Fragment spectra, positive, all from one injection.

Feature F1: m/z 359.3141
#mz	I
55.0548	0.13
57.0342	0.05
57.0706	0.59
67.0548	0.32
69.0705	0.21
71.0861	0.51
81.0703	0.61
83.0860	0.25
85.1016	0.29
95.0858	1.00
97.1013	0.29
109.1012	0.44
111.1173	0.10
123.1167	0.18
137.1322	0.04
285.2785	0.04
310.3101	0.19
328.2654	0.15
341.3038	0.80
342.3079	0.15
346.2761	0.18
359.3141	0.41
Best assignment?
MG 18:0, C21H42O4, [M+H]+ (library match). The spectrum gives chain length, not branching or attachment site. (monoacylglycerol). tR 12.3 min.
Assigned peaks: 55.0548 C4H7+; 57.0342 C3H5O+; 57.0706 C4H9+; 67.0548 C5H7+; 69.0705 C5H9+; 71.0861 C5H11+; 81.0703 C6H9+; 83.0860 C6H11+; 85.1016 C6H13+; 95.0858 C7H11+; 97.1013 C7H13+; 109.1012 C8H13+; 111.1173 C8H15+; 123.1167 C9H15+; 137.1322 C10H17+; 285.2785 C18H37O2+ (loss of C3H6O2); 341.3038 C21H41O3+ (loss of H2O); 359.3141 C21H43O4+ (precursor)

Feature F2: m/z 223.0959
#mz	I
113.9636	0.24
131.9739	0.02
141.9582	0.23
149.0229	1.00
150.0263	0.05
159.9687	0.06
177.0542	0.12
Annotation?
[M+H]+ of C12H14O4: Diethyl phthalate, CCOC(=O)c1ccccc1C(=O)OCC. Likely class: Benzene and substituted derivatives. Estimated probability 0.95. tR 14.6 min.
Possible structures for C12H14O4 [M+H]+ (probability): Diethyl phthalate, CCOC(=O)c1ccccc1C(=O)OCC (0.95); not listed (0.05)
Assigned peaks: 149.0229 C8H5O3+ (loss of C4H10O); 177.0542 C10H9O3+ (loss of C2H6O)

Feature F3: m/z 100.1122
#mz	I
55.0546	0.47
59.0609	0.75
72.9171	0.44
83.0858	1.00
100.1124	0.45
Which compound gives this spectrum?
Composition C6H14N+; not identified further. Likely class: Organonitrogen compounds. Estimated probability 1.00. tR 11.8 min.
Assigned peaks: 55.0546 C4H7+ (loss of C2H7N); 83.0858 C6H11+ (loss of NH3); 100.1124 C6H14N+ (precursor)

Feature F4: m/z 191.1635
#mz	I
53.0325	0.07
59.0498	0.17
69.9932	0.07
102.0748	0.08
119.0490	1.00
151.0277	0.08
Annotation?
Not annotated. tR 13.2 min.

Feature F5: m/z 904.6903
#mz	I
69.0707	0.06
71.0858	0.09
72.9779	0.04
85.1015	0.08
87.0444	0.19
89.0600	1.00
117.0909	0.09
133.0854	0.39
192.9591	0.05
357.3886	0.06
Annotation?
C46H98NO15+; most likely C46H94O15 as [M+NH4]+. No structure assigned. Likely class: Organooxygen compounds. Estimated probability 0.92. tR 12.6 min.
Possible structures for C46H94O15 [M+NH4]+ (probability): CCCCCCCCCCCCCCCCCCOCCOCCOCCOCCOCCOCCOCCOCCOCCOCCOCCOCCOCCOCCO (0.49); not listed (0.51)
Assigned peaks: 69.0707 C5H9+; 71.0858 C5H11+; 85.1015 C6H13+; 87.0444 C4H7O2+; 89.0600 C4H9O2+; 117.0909 C6H13O2+; 133.0854 C6H13O3+

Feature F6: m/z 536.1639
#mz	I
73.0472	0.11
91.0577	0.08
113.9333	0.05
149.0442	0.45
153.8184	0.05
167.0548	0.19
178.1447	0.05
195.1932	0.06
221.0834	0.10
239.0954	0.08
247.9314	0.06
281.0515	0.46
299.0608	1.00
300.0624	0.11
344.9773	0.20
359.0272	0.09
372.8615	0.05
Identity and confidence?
No annotation. tR 13.3 min.

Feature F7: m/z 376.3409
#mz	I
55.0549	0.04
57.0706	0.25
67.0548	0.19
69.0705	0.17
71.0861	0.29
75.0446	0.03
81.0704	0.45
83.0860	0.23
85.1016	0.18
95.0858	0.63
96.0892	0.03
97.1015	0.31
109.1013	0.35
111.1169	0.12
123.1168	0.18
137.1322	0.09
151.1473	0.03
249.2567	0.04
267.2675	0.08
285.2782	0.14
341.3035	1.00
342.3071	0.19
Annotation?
[M+NH4]+ of MG 18:0, C21H42O4; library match, given at the level the spectrum supports. tR 12.2 min.
Assigned peaks: 71.0861 C5H11+; 75.0446 C3H7O2+; 81.0704 C6H9+; 83.0860 C6H11+; 85.1016 C6H13+; 95.0858 C7H11+; 97.1015 C7H13+; 109.1013 C8H13+; 111.1169 C8H15+; 123.1168 C9H15+; 137.1322 C10H17+; 151.1473 C11H19+; 249.2567 C18H33+ (loss of C3H13NO4); 267.2675 C18H35O+ (loss of C3H11NO3); 285.2782 C18H37O2+ (loss of C3H9NO2); 341.3035 C21H41O3+ (loss of H2O + NH3)

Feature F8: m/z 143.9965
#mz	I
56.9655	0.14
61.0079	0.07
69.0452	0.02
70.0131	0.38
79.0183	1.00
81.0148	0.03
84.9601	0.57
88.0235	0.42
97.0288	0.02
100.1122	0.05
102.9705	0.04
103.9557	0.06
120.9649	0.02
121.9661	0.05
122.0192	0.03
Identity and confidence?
Unknown. tR 14.3 min.

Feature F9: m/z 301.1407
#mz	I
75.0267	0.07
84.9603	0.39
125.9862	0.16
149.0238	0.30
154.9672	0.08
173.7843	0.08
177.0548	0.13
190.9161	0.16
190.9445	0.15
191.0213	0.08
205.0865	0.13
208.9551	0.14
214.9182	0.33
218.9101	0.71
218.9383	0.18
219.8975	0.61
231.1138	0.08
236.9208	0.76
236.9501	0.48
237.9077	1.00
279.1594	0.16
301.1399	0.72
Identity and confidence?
No confident match or formula. tR 14.3 min.

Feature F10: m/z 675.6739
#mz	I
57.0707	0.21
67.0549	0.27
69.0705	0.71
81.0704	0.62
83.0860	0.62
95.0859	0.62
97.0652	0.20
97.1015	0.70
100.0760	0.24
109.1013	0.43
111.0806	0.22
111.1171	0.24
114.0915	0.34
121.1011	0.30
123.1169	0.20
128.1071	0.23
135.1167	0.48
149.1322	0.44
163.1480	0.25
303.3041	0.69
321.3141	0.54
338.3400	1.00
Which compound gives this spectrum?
Composition C44H87N2O2+; not identified further. Likely class: Fatty Acyls. Estimated probability 0.99. tR 13.7 min.
Assigned peaks: 57.0707 C4H9+; 67.0549 C5H7+; 69.0705 C5H9+; 81.0704 C6H9+; 83.0860 C6H11+; 95.0859 C7H11+; 97.0652 C6H9O+; 97.1015 C7H13+; 100.0760 C5H10NO+; 109.1013 C8H13+; 111.0806 C7H11O+; 111.1171 C8H15+; 114.0915 C6H12NO+; 121.1011 C9H13+; 123.1169 C9H15+; 128.1071 C7H14NO+; 135.1167 C10H15+; 149.1322 C11H17+; 163.1480 C12H19+; 303.3041 C22H39+; 321.3141 C22H41O+; 338.3400 C22H44NO+

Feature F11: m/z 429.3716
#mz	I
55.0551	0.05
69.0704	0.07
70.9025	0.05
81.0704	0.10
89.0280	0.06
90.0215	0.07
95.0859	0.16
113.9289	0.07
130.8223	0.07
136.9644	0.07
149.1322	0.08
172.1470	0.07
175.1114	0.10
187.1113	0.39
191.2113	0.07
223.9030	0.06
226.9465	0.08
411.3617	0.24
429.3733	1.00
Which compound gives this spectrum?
Composition C29H49O2+; not identified further. Estimated probability 0.97. tR 10.8 min.
Assigned peaks: 55.0551 C4H7+; 69.0704 C5H9+; 81.0704 C6H9+; 95.0859 C7H11+; 149.1322 C11H17+; 175.1114 C12H15O+; 187.1113 C13H15O+; 411.3617 C29H47O+ (loss of H2O); 429.3733 C29H49O2+ (precursor)

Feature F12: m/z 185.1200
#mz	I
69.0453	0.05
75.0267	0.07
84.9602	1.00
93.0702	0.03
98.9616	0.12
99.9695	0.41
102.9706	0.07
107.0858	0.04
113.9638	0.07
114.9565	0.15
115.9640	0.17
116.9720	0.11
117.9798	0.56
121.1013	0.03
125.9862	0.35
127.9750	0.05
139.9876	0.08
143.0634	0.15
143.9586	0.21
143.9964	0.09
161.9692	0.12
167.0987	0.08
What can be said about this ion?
No annotation. tR 14.5 min.

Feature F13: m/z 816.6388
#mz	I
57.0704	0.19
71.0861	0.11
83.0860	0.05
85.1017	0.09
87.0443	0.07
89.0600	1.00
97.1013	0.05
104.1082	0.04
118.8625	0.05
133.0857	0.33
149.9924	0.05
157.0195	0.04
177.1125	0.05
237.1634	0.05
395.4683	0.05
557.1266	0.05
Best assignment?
C42H90NO13+; most likely C42H86O13 as [M+NH4]+. No structure assigned. Likely class: Organooxygen compounds. Estimated probability 0.95. tR 12.7 min.
Possible structures for C42H86O13 [M+NH4]+ (probability): CCCCCCCCCCCCCCCCCCOCCOCCOCCOCCOCCOCCOCCOCCOCCOCCOCCOCCO (0.49); not listed (0.51)
Assigned peaks: 57.0704 C4H9+; 71.0861 C5H11+; 83.0860 C6H11+; 85.1017 C6H13+; 87.0443 C4H7O2+; 89.0600 C4H9O2+; 97.1013 C7H13+; 133.0857 C6H13O3+; 177.1125 C8H17O4+; 237.1634 C18H21+

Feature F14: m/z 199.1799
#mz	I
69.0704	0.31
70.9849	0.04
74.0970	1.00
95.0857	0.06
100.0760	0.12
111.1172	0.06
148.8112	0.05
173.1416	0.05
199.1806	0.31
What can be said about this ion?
C11H23N2O+; most likely C11H22N2O as [M+H]+. No structure assigned. Likely class: Organic carbonic acids and derivatives. Estimated probability 0.89. tR 12.1 min.
Possible structures for C11H22N2O [M+H]+ (probability): 3-cyclohexyl-1,1-diethylurea, CCN(CC)C(=O)NC1CCCCC1 (0.22); not listed (0.78)
Assigned peaks: 69.0704 C5H9+ (loss of C6H14N2O); 74.0970 C4H12N+ (loss of C7H11NO); 95.0857 C7H11+ (loss of C4H12N2O); 100.0760 C5H10NO+ (loss of C6H13N); 111.1172 C8H15+ (loss of C3H8N2O); 199.1806 C11H23N2O+ (precursor)

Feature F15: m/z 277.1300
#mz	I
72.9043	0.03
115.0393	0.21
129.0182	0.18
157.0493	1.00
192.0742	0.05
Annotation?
No confident match or formula. tR 12.6 min.

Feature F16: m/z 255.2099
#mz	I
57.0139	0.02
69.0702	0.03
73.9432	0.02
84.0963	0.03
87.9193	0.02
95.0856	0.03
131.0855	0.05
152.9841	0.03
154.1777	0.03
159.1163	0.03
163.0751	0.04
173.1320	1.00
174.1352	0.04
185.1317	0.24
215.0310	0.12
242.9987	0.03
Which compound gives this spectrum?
Composition C19H27+; not identified further. Estimated probability 1.00. tR 10.9 min.
Possible structures (probability): C=C1CCCC2(C)c3ccc(C(C)C)cc3CCC12 as [M+H]+ (0.30); 18-Norabieta-8,11,13-trien-4-ol, CC(C)c1ccc2c(c1)CCC1C(C)(O)CCCC21C as [M+H-H2O]+ (0.28); C=C1CCC(C)C2c3ccc(C(C)C)cc3CCC12 as [M+H]+ (0.06); CC1=CCC2(C)c3ccc(C(C)C)cc3CCC2C1 as [M+H]+ (0.05); not listed (0.31)
Assigned peaks: 131.0855 C10H11+ (loss of C9H16); 173.1320 C13H17+ (loss of C6H10); 185.1317 C14H17+ (loss of C5H10)

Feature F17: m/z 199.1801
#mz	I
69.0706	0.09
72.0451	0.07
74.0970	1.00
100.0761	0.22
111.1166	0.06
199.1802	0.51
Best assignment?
C11H23N2O+; most likely C11H22N2O as [M+H]+. No structure assigned. Likely class: Organic carbonic acids and derivatives. Estimated probability 0.95. tR 12.9 min.
Possible structures for C11H22N2O [M+H]+ (probability): 3-cyclohexyl-1,1-diethylurea, CCN(CC)C(=O)NC1CCCCC1 (0.20); not listed (0.80)
Assigned peaks: 69.0706 C5H9+ (loss of C6H14N2O); 72.0451 C3H6NO+ (loss of C8H17N); 74.0970 C4H12N+ (loss of C7H11NO); 100.0761 C5H10NO+ (loss of C6H13N); 111.1166 C8H15+ (loss of C3H8N2O); 199.1802 C11H23N2O+ (precursor)

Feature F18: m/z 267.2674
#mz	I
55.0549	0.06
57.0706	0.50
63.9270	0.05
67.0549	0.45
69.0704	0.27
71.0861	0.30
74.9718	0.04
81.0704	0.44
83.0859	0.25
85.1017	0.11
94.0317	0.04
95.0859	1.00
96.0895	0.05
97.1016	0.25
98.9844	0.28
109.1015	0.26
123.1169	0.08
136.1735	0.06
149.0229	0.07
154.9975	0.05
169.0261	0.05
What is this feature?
Composition C18H35O+; not identified further. Likely class: Fatty Acyls. Estimated probability 1.00. tR 12.3 min.
Assigned peaks: 55.0549 C4H7+; 57.0706 C4H9+; 67.0549 C5H7+; 69.0704 C5H9+ (loss of C13H26O); 71.0861 C5H11+ (loss of C13H24O); 81.0704 C6H9+ (loss of C12H26O); 83.0859 C6H11+ (loss of C12H24O); 85.1017 C6H13+ (loss of C12H22O); 95.0859 C7H11+ (loss of C11H24O); 97.1016 C7H13+ (loss of C11H22O); 109.1015 C8H13+ (loss of C10H22O); 123.1169 C9H15+ (loss of C9H20O)

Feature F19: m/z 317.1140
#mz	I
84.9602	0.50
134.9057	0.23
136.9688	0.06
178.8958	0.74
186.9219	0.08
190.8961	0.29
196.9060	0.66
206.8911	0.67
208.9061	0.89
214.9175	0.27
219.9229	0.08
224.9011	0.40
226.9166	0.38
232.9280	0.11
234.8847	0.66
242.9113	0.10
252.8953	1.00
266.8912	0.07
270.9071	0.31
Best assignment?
Unknown. tR 14.3 min.

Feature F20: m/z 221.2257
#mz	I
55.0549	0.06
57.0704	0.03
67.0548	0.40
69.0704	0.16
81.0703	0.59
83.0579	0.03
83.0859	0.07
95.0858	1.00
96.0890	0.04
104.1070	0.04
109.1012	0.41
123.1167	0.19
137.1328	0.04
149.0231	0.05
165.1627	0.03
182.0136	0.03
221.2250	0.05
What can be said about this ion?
Composition C16H29+; not identified further. Estimated probability 1.00. tR 11.3 min.
Assigned peaks: 55.0549 C4H7+ (loss of C12H22); 67.0548 C5H7+ (loss of C11H22); 69.0704 C5H9+ (loss of C11H20); 81.0703 C6H9+ (loss of C10H20); 83.0859 C6H11+ (loss of C10H18); 95.0858 C7H11+ (loss of C9H18); 109.1012 C8H13+ (loss of C8H16); 123.1167 C9H15+ (loss of C7H14); 137.1328 C10H17+ (loss of C6H12); 221.2250 C16H29+ (precursor)

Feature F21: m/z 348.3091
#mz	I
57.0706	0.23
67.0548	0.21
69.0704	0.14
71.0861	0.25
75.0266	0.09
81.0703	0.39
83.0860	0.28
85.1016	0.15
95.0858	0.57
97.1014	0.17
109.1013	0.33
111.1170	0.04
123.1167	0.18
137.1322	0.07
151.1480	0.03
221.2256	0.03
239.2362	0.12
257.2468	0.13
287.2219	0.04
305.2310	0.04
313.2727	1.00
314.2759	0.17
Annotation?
C19H38O4, [M+NH4]+: MG 16:0 or an isomer (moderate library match). Branching and the place of the chain on the backbone are not determined. Compound class: monoacylglycerol. tR 11.2 min.
Assigned peaks: 71.0861 C5H11+; 81.0703 C6H9+; 83.0860 C6H11+; 85.1016 C6H13+; 95.0858 C7H11+; 97.1014 C7H13+; 109.1013 C8H13+; 111.1170 C8H15+; 123.1167 C9H15+; 137.1322 C10H17+; 151.1480 C11H19+ (loss of C8H23NO4); 221.2256 C16H29+ (loss of C3H13NO4); 239.2362 C16H31O+ (loss of C3H11NO3); 257.2468 C16H33O2+ (loss of C3H9NO2); 313.2727 C19H37O3+ (loss of H2O + NH3)

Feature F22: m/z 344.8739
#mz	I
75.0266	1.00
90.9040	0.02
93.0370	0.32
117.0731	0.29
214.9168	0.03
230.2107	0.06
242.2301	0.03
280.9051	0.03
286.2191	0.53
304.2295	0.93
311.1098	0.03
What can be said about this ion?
Unassigned. tR 14.3 min.

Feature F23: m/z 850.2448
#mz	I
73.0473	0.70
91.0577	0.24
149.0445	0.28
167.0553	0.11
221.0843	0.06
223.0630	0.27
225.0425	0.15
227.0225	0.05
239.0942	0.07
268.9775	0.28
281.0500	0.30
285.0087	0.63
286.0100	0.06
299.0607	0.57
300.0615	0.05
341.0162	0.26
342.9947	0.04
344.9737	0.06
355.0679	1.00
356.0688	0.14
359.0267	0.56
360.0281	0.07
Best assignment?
Not annotated. tR 10.8 min.

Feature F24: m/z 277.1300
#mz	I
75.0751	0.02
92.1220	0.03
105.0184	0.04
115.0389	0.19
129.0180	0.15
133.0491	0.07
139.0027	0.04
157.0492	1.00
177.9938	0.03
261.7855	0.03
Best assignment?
No confident match or formula. tR 13.0 min.

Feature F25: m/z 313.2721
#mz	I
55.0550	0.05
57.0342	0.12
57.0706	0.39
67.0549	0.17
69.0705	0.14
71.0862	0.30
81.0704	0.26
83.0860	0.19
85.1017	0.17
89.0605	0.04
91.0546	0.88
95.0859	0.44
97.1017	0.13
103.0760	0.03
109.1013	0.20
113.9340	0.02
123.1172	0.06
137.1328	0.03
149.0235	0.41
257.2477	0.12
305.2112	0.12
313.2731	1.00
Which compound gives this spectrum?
Composition C19H37O3+; not identified further. Estimated probability 1.00. tR 11.4 min.
Assigned peaks: 55.0550 C4H7+; 57.0342 C3H5O+; 57.0706 C4H9+; 67.0549 C5H7+; 69.0705 C5H9+; 71.0862 C5H11+; 81.0704 C6H9+; 83.0860 C6H11+; 85.1017 C6H13+; 91.0546 C7H7+; 95.0859 C7H11+; 97.1017 C7H13+; 109.1013 C8H13+; 123.1172 C9H15+ (loss of C10H22O3); 257.2477 C16H33O2+ (loss of C3H4O); 313.2731 C19H37O3+ (precursor)

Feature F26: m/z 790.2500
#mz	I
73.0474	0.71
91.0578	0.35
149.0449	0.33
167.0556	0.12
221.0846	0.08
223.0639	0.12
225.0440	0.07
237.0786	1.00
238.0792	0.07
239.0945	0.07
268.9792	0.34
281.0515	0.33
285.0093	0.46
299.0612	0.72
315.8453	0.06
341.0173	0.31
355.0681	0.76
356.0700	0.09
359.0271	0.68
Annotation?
Not annotated. tR 13.7 min.

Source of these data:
Organisms in the study include: Bacteria, Fungi
Instrument: Q Exactive Plus
Material: building material coupon swab
Setting: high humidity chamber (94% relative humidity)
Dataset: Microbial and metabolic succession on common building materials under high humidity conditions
